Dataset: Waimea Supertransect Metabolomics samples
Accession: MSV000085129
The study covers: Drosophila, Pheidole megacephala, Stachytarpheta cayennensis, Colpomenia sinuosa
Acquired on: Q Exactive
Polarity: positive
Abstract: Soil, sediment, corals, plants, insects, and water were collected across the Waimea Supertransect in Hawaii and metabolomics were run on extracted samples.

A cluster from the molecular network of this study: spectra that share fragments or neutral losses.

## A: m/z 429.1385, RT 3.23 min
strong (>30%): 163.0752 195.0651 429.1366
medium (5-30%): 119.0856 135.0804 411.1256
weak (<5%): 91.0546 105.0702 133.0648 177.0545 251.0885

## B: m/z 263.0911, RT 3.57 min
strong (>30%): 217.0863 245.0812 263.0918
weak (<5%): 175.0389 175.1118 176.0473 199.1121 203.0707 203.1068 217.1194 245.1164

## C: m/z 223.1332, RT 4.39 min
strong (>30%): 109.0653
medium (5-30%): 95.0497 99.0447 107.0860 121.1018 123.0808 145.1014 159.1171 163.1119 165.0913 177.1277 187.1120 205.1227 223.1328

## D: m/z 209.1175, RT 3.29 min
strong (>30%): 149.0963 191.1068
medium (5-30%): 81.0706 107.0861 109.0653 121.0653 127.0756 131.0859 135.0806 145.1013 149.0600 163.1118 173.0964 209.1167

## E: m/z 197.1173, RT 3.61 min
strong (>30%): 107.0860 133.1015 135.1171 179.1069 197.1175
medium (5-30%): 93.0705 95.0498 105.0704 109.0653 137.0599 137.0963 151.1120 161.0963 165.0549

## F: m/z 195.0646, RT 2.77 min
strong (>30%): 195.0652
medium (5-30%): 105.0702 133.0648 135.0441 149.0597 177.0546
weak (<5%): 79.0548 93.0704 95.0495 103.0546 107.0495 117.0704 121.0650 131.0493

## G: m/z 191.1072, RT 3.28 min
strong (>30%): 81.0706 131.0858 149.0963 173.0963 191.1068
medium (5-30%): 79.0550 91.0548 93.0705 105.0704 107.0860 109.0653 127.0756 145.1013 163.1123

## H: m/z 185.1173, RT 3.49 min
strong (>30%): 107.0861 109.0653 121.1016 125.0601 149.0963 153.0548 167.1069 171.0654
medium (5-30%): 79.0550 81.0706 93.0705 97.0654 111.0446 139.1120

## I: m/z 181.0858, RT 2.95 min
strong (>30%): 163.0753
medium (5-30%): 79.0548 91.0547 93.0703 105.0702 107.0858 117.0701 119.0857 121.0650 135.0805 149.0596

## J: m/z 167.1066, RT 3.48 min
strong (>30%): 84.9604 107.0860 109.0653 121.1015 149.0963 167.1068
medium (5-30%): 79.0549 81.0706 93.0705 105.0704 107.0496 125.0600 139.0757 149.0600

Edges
D - E: 12.0003 (+C)
E - H: 12.0000 (+C)
E - I: 16.0315 (+CH4)
D - G: 18.0103 (+H2O)
C - D: 14.0157 (+CH2)
H - J: 18.0107 (+H2O)
F - I: 13.9788 (+O -H2)
B - I: 82.0054 (+C4H2O2)
A - I: 248.0527 (+C9H12O8)

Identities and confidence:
E: Loliolide, C11H16O3, [M+H]+, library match (level 2). SMILES O=C1C=C2C(C)(C)CC(O)CC2(C)O1
D: Composition C12H17O3+; not identified further. Estimated probability 1.00.
H: Ion C10H17O3+, likely [M+H]+ of C10H16O3; structure open.
I: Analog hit: Loliolide | CC1(C)CC(O)CC2(C)OC(=O)C=C12 | [M+H]+ | delta -16.0313 | -CH4. 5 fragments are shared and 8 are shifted. That gives C10H12O3 ([M+H]+). Treat the relationship as a lead only.
G: Composition C12H15O2+; not identified further.
C: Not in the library, but it fragments like Rupestonic acid (C=C(C(=O)O)C1CCC(C)C2CC(=O)C(C)=C2C1) offset by -26.0157 = -C2H2. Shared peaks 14, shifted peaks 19. So [M+H]+ of C13H18O3. The link is tentative.
J: Composition C10H15O2+; not identified further. Estimated probability 1.00.
F: Composition C10H11O4+; not identified further.
B: Composition C14H15O5+; not identified further.
A: Ion formula probably C19H25O11+. Another ion of the same compound would help confirm this.
